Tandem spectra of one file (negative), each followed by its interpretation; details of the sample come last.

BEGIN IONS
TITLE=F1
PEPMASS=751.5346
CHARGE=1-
59.0139 2
78.9592 13 O3P-
125.0013 7 C2H6O4P-
152.9962 3
181.0277 5 C5H10O5P-
256.2368 2
259.2439 6 C19H31-
281.2490 4
282.2527 4
283.2650 56 C18H35O2-
303.2335 100 C20H31O2-
303.7993 7
304.2384 4
465.2977 7 C23H46O7P-
705.5046 2
751.5358 16 C43H76O8P- precursor
END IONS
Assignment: C43H76O8P-; most likely C43H77O8P as [M-H]-. No structure assigned. Class: Glycerophospholipids. Estimated probability 1.00. Retention 628 s. Collision energy 40.
Chance of each structure for C43H77O8P [M-H]-: CCCCCC=CCC=CCC=CCC=CCCCC(=O)OC(COC(=O)CCCCCCCCCCCCCCCCC)COP(=O)(O)OCC 0.46; CCCCCC=CCC=CCC=CCCCCCCCCC(=O)OC(COC(=O)CCCCCCCC=CCCCCCC)COP(=O)(O)OCC 0.14; CCC=CCC=CCC=CCC=CCCCCC(=O)OC(COC(=O)CCCCCCCCCCCCCCCCCCC)COP(=O)(O)OCC 0.06; CCC=CCC=CCC=CCC=CCCCCCCC(=O)OC(COC(=O)CCCCCCCCCCCCCCCCCC)COP(=O)(O)OC 0.04; something else 0.30

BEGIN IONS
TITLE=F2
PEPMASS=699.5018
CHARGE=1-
58.9511 3
78.9591 9 O3P-
86.0766 3
115.0405 3
166.8633 3
167.8423 3
255.2333 49 C16H31O2-
279.2335 100 C18H31O2-
283.2397 3
303.7908 8
303.8118 5
366.8831 3
455.9857 3
484.4801 3
699.4991 10 C39H72O8P- precursor
END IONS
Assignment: C39H72O8P-; most likely C39H73O8P as [M-H]-. No structure assigned. Class: Glycerophospholipids. Estimated probability 0.96. Retention 629 s. Collision energy 40.
Chance of each structure for C39H73O8P [M-H]-: CCCCCC=CCC=CCCCCCCCC(=O)OCC(COP(=O)(O)OCC)OC(=O)CCCCCCCCCCCCCCC 0.30; 1-palmitoyl-2-linoleoyl-glycero-3-phosphoethanol, CCCCCC=CCC=CCCCCCCCC(=O)OC(COC(=O)CCCCCCCCCCCCCCC)COP(=O)(O)OCC 0.29; CCCCC=CCC=CCCCCCCCC(=O)OC(COC(=O)CCCCCCCCCCCCCCCC)COP(=O)(O)OCC 0.06; CCCCCC=CCC=CCCCCCCCC(=O)OC(COC(=O)C(C)CCCCCCCCCCCCC)COP(=O)(O)OCC 0.05; something else 0.30

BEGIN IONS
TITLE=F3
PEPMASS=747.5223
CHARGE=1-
78.9592 15 O3P-
152.9963 13 C3H6O5P-
171.0070 3
255.2333 42 C16H31O2-
281.2490 100 C18H33O2-
303.7992 3
391.2272 3
483.2740 2
747.5218 41 C40H76O10P- precursor
END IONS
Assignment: Lipid: PG 16:0_18:1 (C40H77O10P, [M-H]-). Retention 630 s. Collision energy 40.

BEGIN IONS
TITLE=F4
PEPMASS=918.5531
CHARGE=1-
112.9859 100 C2H2NaO4-
120.9516 4
186.8391 4
303.7983 16
321.0754 4
382.1500 4
640.4514 4
END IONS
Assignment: Composition C48H82NNaO12P-; not identified further. This ion alone may not settle the call. Estimated probability 0.91. Retention 630 s. Collision energy 40.

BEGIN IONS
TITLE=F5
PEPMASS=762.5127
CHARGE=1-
59.0139 5 C2H3O2-
78.9592 23 O3P-
122.0015 3
140.0123 13 C2H7NO4P-
196.0383 7 C5H11NO5P-
229.1968 5 C17H25-
255.2333 93 C16H31O2-
283.2435 36 C21H31-
303.7897 3
303.8096 4
327.2106 2
327.2336 100 C22H31O2-
434.2677 3
452.2788 14 C21H43NO7P-
762.5142 24 C43H73NO8P- precursor
END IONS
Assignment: Lipid: PE 16:0_22:6 (C43H74NO8P, [M-H]-). Retention 630 s. Collision energy 40.

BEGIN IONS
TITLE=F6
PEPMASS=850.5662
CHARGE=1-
59.0139 6 C2H3O2-
78.9592 33 O3P-
152.9957 2
168.0437 6 C4H11NO4P-
224.0699 7 C7H15NO5P-
229.1967 2
255.2333 100 C16H31O2-
283.2433 26 C21H31-
303.8001 8
327.2336 96 C22H31O2-
327.2667 2
480.3110 15
790.5447 98
END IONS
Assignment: [M+HCOO]- of PC 16:0_22:6, C46H80NO8P (rule-based lipid annotation). Retention 630 s. Collision energy 40.

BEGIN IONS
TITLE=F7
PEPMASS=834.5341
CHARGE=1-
78.9592 84 O3P-
96.9697 13 H2O4P-
120.8880 4
152.9964 62 C3H6O5P-
247.2872 5
283.2646 100 C18H35O2-
303.7892 10
303.8094 12
371.8697 5
419.2564 48 C21H40O6P-
437.2677 14 C21H42O7P-
463.2274 8 C25H36O6P-
569.0286 6
627.5336 5
688.2439 6
747.5020 26
END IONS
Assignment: Composition C46H77NO10P-; not identified further. Estimated probability 1.00. Retention 630 s. Collision energy 40.

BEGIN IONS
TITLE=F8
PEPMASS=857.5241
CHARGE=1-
78.9592 89 O3P-
96.9699 19 H2O4P-
152.9964 19 C3H6O5P-
169.9711 12
241.0119 39 C6H10O8P-
279.2339 100 C18H31O2-
303.7928 33
358.2236 15
445.2412 13 C29H33O4-
490.7676 15
528.6912 17
559.9072 17
734.8608 16
737.7046 19
857.5271 100 C45H78O13P- precursor
END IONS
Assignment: Fragments are those of a phosphatidylinositol. Mass fits PI 18:2_18:2, C45H79O13P, as [M-H]-. Retention 631 s. Collision energy 40.

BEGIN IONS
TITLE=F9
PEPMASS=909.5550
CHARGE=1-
68.8810 3
69.8922 4
78.9592 82 O3P-
96.9698 19 H2O4P-
101.0638 4
108.1094 4
119.0318 4
152.9962 21 C3H6O5P-
167.0796 3
194.9312 4
223.0013 8 C6H8O7P-
241.0123 48 C6H10O8P-
283.2648 57 C18H35O2-
303.8013 18
327.2342 10 C22H31O2-
371.2526 4
383.2019 4
419.2574 5 C21H40O6P-
581.3098 7 C27H50O11P-
621.0137 4
675.6224 4
909.5549 100 C49H82O13P- precursor
END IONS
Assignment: Head-group and chain ions give phosphatidylinositol: PI 18:0_22:6, C49H83O13P, [M-H]-. Chain lengths come from the fragments; sn-positions and double-bond positions are open. Retention 631 s. Collision energy 40.

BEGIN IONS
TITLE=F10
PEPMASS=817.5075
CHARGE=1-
58.0625 29
62.8840 29
78.9592 64 O3P-
93.9937 34
152.9966 47 C3H6O5P-
176.0429 31
270.8527 33
279.2336 100 C18H31O2-
303.7910 92
303.8119 63
327.2344 100 C22H31O2-
404.2236 40
616.1189 33
623.5972 35
634.3810 35
638.1441 39
817.5016 73 C46H74O10P- precursor
END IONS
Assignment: phosphatidylglycerol (or its isomer BMP); PG 18:2_22:6; C46H75O10P; [M-H]-. Retention 631 s. Collision energy 40.

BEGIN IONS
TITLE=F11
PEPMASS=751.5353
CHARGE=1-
78.9592 18 O3P-
117.1345 3
125.0013 10 C2H6O4P-
152.9973 4
175.9418 3
181.0281 5 C5H10O5P-
200.2014 4
216.8302 3
259.2434 8 C19H31-
281.2509 4
283.2649 50 C18H35O2-
303.2334 100 C20H31O2-
303.7932 11
304.2375 7
345.8921 3
432.2880 4
433.3836 4
465.2995 6 C23H46O7P-
686.6689 4
751.5353 19 C43H76O8P- precursor
END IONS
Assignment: C43H76O8P-; most likely C43H77O8P as [M-H]-. No structure assigned. Estimated probability 0.99. Retention 632 s. Collision energy 40.
Chance of each structure for C43H77O8P [M-H]-: CCCCCC=CCC=CCC=CCC=CCCCC(=O)OC(COC(=O)CCCCCCCCCCCCCCCCC)COP(=O)(O)OCC 0.46; CCCCCC=CCC=CCC=CCCCCCCCCC(=O)OC(COC(=O)CCCCCCCC=CCCCCCC)COP(=O)(O)OCC 0.14; CCC=CCC=CCC=CCC=CCCCCC(=O)OC(COC(=O)CCCCCCCCCCCCCCCCCCC)COP(=O)(O)OCC 0.06; CCC=CCC=CCC=CCC=CCCCCCCC(=O)OC(COC(=O)CCCCCCCCCCCCCCCCCC)COP(=O)(O)OC 0.04; something else 0.30

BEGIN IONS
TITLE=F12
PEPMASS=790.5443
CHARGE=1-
59.0139 6 C2H3O2-
78.9592 27 O3P-
87.8916 2
133.1034 3
168.0438 7 C4H11NO4P-
212.8151 3
224.0704 5 C7H15NO5P-
229.1965 5 C17H25-
255.2111 2
255.2334 92 C16H31O2-
283.2436 36 C21H31-
299.2925 2
303.8023 8
327.2336 100 C22H31O2-
348.0762 2
421.6997 2
480.3100 12 C23H47NO7P-
594.7845 2
660.4778 3
662.2498 2
749.8914 2
790.5447 25 C45H77NO8P- precursor
END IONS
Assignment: Composition C45H77NO8P-; not identified further. Estimated probability 1.00. Retention 632 s. Collision energy 40.

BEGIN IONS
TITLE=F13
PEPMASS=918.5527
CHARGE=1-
92.1148 3
112.9859 100 C2H2NaO4-
150.9604 4
202.7695 3
296.2080 3
303.8026 14
546.2696 3
548.5446 3
734.2257 3
END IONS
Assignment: Composition C48H82NNaO12P-; not identified further. This ion alone may not settle the call. Estimated probability 0.91. Retention 633 s. Collision energy 40.

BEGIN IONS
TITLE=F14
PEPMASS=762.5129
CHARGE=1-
59.0139 5 C2H3O2-
78.9592 22 O3P-
140.0123 11 C2H7NO4P-
196.0386 4
229.1964 4 C17H25-
255.2334 81 C16H31O2-
283.2434 31 C21H31-
303.8041 5
327.2104 2
327.2336 100 C22H31O2-
327.2567 3
452.2798 15
762.5140 27 C43H73NO8P- precursor
END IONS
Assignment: [M-H]- of PE 16:0_22:6, C43H74NO8P (rule-based lipid annotation). Retention 634 s. Collision energy 40.

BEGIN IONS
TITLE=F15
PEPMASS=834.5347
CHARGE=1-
78.9592 65 O3P-
96.9697 7 H2O4P-
152.9963 55 C3H6O5P-
283.2646 100 C18H35O2-
303.7995 5
327.2332 6 C22H31O2-
419.2575 38 C21H40O6P-
437.2682 11 C21H42O7P-
463.2262 5 C25H36O6P-
747.5009 31
834.5384 4 C46H77NO10P- precursor
END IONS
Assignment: Fragments are those of a phosphatidylserine. Mass fits PS 18:0_22:6, C46H78NO10P, as [M-H]-. Retention 634 s. Collision energy 40.

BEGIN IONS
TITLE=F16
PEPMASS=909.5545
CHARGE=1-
78.9592 83 O3P-
96.9696 14 H2O4P-
111.9036 10
152.9965 12 C3H6O5P-
158.8770 10
241.0126 29 C6H10O8P-
283.2638 45 C18H35O2-
303.7940 47
420.4158 12
445.4897 10
909.5555 100 C49H82O13P- precursor
END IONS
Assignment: [M-H]- of PI 40:6, C49H83O13P. Estimated probability 0.94. Retention 635 s. Collision energy 40.

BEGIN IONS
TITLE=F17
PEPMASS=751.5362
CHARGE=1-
78.9593 19 O3P-
102.8843 6
259.2434 7 C19H31-
283.2645 45 C18H35O2-
303.2339 100 C20H31O2-
303.8046 27
304.2389 7
465.2997 13 C23H46O7P-
520.7631 7
583.0929 7
751.5350 21 C43H76O8P- precursor
END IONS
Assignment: C43H76O8P-; most likely C43H77O8P as [M-H]-. No structure assigned. Estimated probability 0.97. Retention 635 s. Collision energy 40.
Chance of each structure for C43H77O8P [M-H]-: CCCCCC=CCC=CCC=CCC=CCCCC(=O)OC(COC(=O)CCCCCCCCCCCCCCCCC)COP(=O)(O)OCC 0.46; CCCCCC=CCC=CCC=CCCCCCCCCC(=O)OC(COC(=O)CCCCCCCC=CCCCCCC)COP(=O)(O)OCC 0.14; CCC=CCC=CCC=CCC=CCCCCC(=O)OC(COC(=O)CCCCCCCCCCCCCCCCCCC)COP(=O)(O)OCC 0.06; CCC=CCC=CCC=CCC=CCCCCCCC(=O)OC(COC(=O)CCCCCCCCCCCCCCCCCC)COP(=O)(O)OC 0.04; something else 0.30

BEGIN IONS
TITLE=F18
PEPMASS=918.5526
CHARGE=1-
96.0881 3
102.0948 3
112.1413 3
112.9860 100 C2H2NaO4-
138.8537 2
169.9916 3
303.8048 10
795.2002 3
END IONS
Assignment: Composition C48H82NNaO12P-; not identified further. This ion alone may not settle the call. Estimated probability 0.97. Retention 637 s. Collision energy 40.

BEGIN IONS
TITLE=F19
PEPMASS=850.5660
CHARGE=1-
59.0139 5 C2H3O2-
78.9592 32 O3P-
129.9296 3
135.9948 2
152.9964 3
168.0436 10 C4H11NO4P-
194.1669 2
224.0700 8 C7H15NO5P-
229.1962 5 C17H25-
255.2334 97 C16H31O2-
272.2861 2
283.2436 27 C21H31-
303.7972 10
309.8997 3
327.2337 100 C22H31O2-
355.3043 2
462.3011 4
480.3108 11
619.4820 2
627.3099 3
790.5450 70
END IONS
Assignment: phosphatidylcholine; PC 16:0_22:6; C46H80NO8P; [M+HCOO]-. Retention 637 s. Collision energy 40.

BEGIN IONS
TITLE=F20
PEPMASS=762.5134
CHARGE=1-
59.0138 5 C2H3O2-
78.9592 24 O3P-
122.0014 2
140.0124 9 C2H7NO4P-
196.0383 5 C5H11NO5P-
229.1965 4
255.2333 79 C16H31O2-
283.2434 29 C21H31-
303.7974 4
327.2106 2
327.2337 100 C22H31O2-
452.2796 15
762.5137 30 C43H73NO8P- precursor
END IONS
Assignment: Fragments are those of a phosphatidylethanolamine. Mass fits PE 16:0_22:6, C43H74NO8P, as [M-H]-. Retention 638 s. Collision energy 40.

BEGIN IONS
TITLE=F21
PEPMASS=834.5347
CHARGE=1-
78.9592 65 O3P-
96.9698 7 H2O4P-
152.9963 53 C3H6O5P-
283.2647 100 C18H35O2-
303.7996 3
327.2343 5 C22H31O2-
419.2576 33 C21H40O6P-
437.2682 11 C21H42O7P-
463.2261 5 C25H36O6P-
747.5007 28
834.5373 5 C46H77NO10P- precursor
END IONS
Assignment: PS 18:0_22:6, C46H78NO10P, [M-H]-; phosphatidylserine by its class-specific fragments. Retention 638 s. Collision energy 40.

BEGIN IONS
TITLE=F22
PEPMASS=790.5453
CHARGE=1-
59.0139 6 C2H3O2-
78.9592 26 O3P-
168.0435 8 C4H11NO4P-
224.0698 4 C7H15NO5P-
229.1960 2
255.2334 79 C16H31O2-
283.2436 30 C21H31-
297.2226 2
303.7902 3
303.8103 3
327.2336 100 C22H31O2-
480.3104 13 C23H47NO7P-
790.5437 20 C45H77NO8P- precursor
END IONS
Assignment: Composition C45H77NO8P-; not identified further. Estimated probability 1.00. Retention 639 s. Collision energy 40.

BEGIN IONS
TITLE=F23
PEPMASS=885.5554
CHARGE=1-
78.9592 79 O3P-
96.9698 16 H2O4P-
152.9963 22 C3H6O5P-
223.0021 7 C6H8O7P-
241.0124 31 C6H10O8P-
259.0224 2
283.2646 49 C18H35O2-
303.2333 16 C20H31O2-
303.8072 5
419.2574 6 C21H40O6P-
581.3120 5 C27H50O11P-
705.5162 2
885.5560 100 C47H82O13P- precursor
END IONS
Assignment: [M-H]- of PI 18:0_20:4, C47H83O13P (rule-based lipid annotation). Chain lengths come from the fragments; sn-positions and double-bond positions are open. Retention 640 s. Collision energy 40.

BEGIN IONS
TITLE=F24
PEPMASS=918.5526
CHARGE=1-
74.9427 2
103.0129 2
112.9860 100 C2H2NaO4-
303.7943 8
447.4872 3
576.3086 2
737.6406 3
737.7610 3
END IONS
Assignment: Composition C48H82NNaO12P-; not identified further. This ion alone may not settle the call. Estimated probability 0.97. Retention 640 s. Collision energy 40.

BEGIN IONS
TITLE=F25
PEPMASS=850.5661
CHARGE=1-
59.0139 3
78.9591 23 O3P-
152.9963 3
168.0434 7 C4H11NO4P-
224.0694 8 C7H15NO5P-
229.1960 4
255.2333 100 C16H31O2-
283.2434 22 C21H31-
303.8060 6
327.2111 2
327.2336 96 C22H31O2-
327.2566 2
462.2990 3
480.3100 14 C23H47NO7P-
790.5448 78
END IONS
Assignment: [M+HCOO]- of PC 16:0_22:6, C46H80NO8P (rule-based lipid annotation). Retention 641 s. Collision energy 40.

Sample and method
Species: Homo sapiens
Instrument: Thermo Q Exactive HF-X Orbitrap
Sample metadata: material: monocytes (cultured cells); treatment: untreated control; method: reversed phase C18, negative mode; sample source: Cultured cells
Project: Lactate activates trained immunity by fueling the tricarboxylic acid cycle and regulating histone lactylation
